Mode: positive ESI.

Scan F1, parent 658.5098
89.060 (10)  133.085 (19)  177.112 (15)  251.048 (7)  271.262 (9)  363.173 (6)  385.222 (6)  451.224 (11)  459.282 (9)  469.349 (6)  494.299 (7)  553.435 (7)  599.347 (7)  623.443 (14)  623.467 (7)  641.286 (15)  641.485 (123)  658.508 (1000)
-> C33H72NO11+; most likely C33H68O11 as [M+NH4]+. No structure assigned. Likely class: Organooxygen compounds. Estimated probability 0.91. Retention 116 s.
Structure candidates for C33H68O11 [M+NH4]+, most likely first: 0.38 C13-Alcohol-10-ethoxylate, CCCCCCCCCCCCCOCCOCCOCCOCCOCCOCCOCCOCCOCCOCCO | 0.16 CC(C)CCCCCCCCCCOCCOCCOCCOCCOCCOCCOCCOCCOCCOCCO | 0.46 something else
Peak assignments: 89.060: C4H9O2+ | 133.085: C6H13O3+ | 177.112: C8H17O4+ | 271.262: C17H35O2+ | 459.282: C20H43O11+ loss of C13H29N | 641.485: C33H69O11+ loss of NH3 | 658.508: C33H72NO11+ (precursor)

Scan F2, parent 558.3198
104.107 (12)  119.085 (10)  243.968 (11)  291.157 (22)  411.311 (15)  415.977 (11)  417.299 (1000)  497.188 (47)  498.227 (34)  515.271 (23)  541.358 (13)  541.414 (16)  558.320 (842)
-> The ion is C28H49NO8P+. Likely class: Glycerophospholipids. Estimated probability 0.97. Retention 116 s.
Peak assignments: 417.299: C26H41O4+ loss of C2H8NO4P | 558.320: C28H49NO8P+ (precursor)

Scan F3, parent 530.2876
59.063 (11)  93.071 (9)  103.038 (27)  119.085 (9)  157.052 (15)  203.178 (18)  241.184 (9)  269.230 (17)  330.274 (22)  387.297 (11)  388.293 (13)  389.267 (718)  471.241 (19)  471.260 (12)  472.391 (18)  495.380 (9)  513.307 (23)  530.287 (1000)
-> The ion is C26H45NO8P+. Likely class: Glycerophospholipids. Estimated probability 0.97. Retention 88 s.
Peak assignments: 389.267: C24H37O4+ loss of C2H8NO4P | 530.287: C26H45NO8P+ (precursor)

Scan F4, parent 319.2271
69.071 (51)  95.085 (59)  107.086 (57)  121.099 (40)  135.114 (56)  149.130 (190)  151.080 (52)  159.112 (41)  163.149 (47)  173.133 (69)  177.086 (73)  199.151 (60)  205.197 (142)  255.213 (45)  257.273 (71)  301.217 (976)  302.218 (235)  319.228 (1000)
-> The ion is C20H31O3+. Estimated probability 1.00. Retention 102 s.
Peak assignments: 95.085: C7H11+ | 107.086: C8H11+ | 163.149: C12H19+ loss of C8H12O3 | 173.133: C13H17+ loss of C7H14O3 | 301.217: C20H29O2+ loss of H2O | 319.228: C20H31O3+ (precursor)

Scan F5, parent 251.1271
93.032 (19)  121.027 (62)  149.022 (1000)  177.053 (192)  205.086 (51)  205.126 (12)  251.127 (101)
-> C14H19O4+; most likely C14H18O4 as [M+H]+. No structure assigned. Likely class: Benzene and substituted derivatives. Estimated probability 0.97. Retention 48 s.
Structure candidates for C14H18O4 [M+H]+, most likely first: 0.29 2-O-butyl 1-O-ethyl benzene-1,2-dicarboxylate, CCCCOC(=O)c1ccccc1C(=O)OCC | 0.71 something else
Peak assignments: 149.022: C8H5O3+ loss of C6H14O | 205.086: C12H13O3+ loss of C2H6O | 251.127: C14H19O4+ (precursor)

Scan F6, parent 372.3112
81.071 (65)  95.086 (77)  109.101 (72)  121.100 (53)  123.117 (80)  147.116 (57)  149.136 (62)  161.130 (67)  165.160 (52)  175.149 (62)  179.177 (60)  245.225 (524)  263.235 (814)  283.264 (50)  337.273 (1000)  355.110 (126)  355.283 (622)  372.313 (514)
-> The ion is C21H42NO4+. Likely class: Fatty Acyls. Estimated probability 1.00. Retention 133 s.
Peak assignments: 81.071: C6H9+ | 95.086: C7H11+ | 109.101: C8H13+ | 121.100: C9H13+ | 123.117: C9H15+ | 147.116: C11H15+ | 175.149: C13H19+ loss of C8H23NO4 | 245.225: C18H29+ loss of C3H13NO4 | 263.235: C18H31O+ loss of C3H11NO3 | 283.264: C18H35O2+ loss of C3H7NO2 | 337.273: C21H37O3+ loss of H2O + NH3 | 355.283: C21H39O4+ loss of NH3 | 372.313: C21H42NO4+ (precursor)

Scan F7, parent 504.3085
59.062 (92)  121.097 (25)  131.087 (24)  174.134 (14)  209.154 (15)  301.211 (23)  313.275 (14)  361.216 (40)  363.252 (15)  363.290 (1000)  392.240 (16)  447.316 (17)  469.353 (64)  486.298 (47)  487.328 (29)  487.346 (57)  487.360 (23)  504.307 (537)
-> [M+H]+ of LPE 20:3, C25H46NO7P (rule-based lipid annotation). Retention 88 s.
Peak assignments: 363.290: C23H39O3+ loss of C2H8NO4P | 486.298: C25H45NO6P+ loss of H2O | 504.307: C25H47NO7P+ (precursor)

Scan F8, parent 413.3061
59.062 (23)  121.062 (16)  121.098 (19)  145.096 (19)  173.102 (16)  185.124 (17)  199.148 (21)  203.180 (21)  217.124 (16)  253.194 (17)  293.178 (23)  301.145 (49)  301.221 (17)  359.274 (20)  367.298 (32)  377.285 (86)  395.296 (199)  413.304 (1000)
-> The ion is C27H41O3+. Likely class: Steroids and steroid derivatives. Estimated probability 0.96. Retention 111 s.
Peak assignments: 199.148: C15H19+ | 203.180: C15H23+ | 253.194: C19H25+ loss of C8H16O3 | 359.274: C27H35+ loss of 3 H2O | 367.298: C26H39O+ loss of CH2O2 | 377.285: C27H37O+ loss of 2 H2O | 395.296: C27H39O2+ loss of H2O | 413.304: C27H41O3+ (precursor)

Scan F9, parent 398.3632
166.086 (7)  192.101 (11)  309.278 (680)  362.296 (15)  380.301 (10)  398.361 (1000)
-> The ion is C24H48NO3+. Likely class: Fatty Acyls. Estimated probability 0.99. Retention 110 s.
Structure candidates for C24H48NO3 [M]+, most likely first: 0.11 CCCCCCCCC=CCCCCCCCC(=O)OCC[N+](C)(C)CCO | 0.89 something else
Peak assignments: 309.278: C20H37O2+ loss of C4H11NO | 398.361: C24H48NO3+ (precursor)

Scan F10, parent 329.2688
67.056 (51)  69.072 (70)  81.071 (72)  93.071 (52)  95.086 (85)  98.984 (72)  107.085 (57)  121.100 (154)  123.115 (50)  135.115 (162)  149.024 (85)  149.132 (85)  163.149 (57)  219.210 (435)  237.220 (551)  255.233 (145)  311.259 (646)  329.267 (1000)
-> C19H37O4+; most likely C19H36O4 as [M+H]+. No structure assigned. Likely class: Glycerolipids. Estimated probability 0.97. Retention 119 s.
Peak assignments: 93.071: C7H9+ | 95.086: C7H11+ | 107.085: C8H11+ | 121.100: C9H13+ | 149.132: C11H17+ loss of C8H20O4 | 163.149: C12H19+ loss of C7H18O4 | 219.210: C16H27+ loss of C3H10O4 | 237.220: C16H29O+ loss of C3H8O3 | 255.233: C16H31O2+ loss of C3H6O2 | 311.259: C19H35O3+ loss of H2O | 329.267: C19H37O4+ (precursor)

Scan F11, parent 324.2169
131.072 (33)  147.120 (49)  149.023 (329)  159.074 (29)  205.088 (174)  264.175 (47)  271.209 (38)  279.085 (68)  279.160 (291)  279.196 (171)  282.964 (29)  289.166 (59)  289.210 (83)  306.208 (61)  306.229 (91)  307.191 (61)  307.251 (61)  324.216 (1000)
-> The ion is C18H30NO4+. Likely class: Benzene and substituted derivatives. Estimated probability 0.90. Retention 56 s.
Peak assignments: 131.072: C9H9N+• | 149.023: C8H5O3+ loss of C10H25NO | 279.160: C16H23O4+ loss of C2H7N | 279.196: C17H27O3+ loss of CH3NO | 307.191: C18H27O4+ loss of NH3 | 324.216: C18H30NO4+ (precursor)

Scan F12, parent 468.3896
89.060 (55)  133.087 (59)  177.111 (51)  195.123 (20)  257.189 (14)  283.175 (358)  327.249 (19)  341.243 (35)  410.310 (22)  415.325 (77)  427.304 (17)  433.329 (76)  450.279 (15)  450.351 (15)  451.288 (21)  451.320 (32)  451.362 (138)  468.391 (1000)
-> C24H54NO7+; most likely C24H50O7 as [M+NH4]+. No structure assigned. Likely class: Organooxygen compounds. Estimated probability 0.91. Retention 77 s.
Structure candidates for C24H50O7 [M+NH4]+, most likely first: 0.25 Hexaethylene glycol monododecyl ether, CCCCCCCCCCCCOCCOCCOCCOCCOCCOCCO | 0.04 CCCCCCCCCCC(C)OCCOCCOCCOCCOCCOCCO (in silico) | 0.03 CCCCCCCC(CCCC)OCCOCCOCCOCCOCCOCCO | 0.68 something else
Peak assignments: 195.123: C8H19O5+ | 257.189: C18H25O+ | 283.175: C12H27O7+ loss of C12H27N | 410.310: C20H44NO7+ loss of C4H10 | 451.362: C24H51O7+ loss of NH3 | 468.391: C24H54NO7+ (precursor)

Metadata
Organism or sample type: Mus musculus
Genotype: RAGE knockout
Treatment: adipocyte conditioned medium, BSA
Method: QTOF positive mode
Material: macrophages
Title: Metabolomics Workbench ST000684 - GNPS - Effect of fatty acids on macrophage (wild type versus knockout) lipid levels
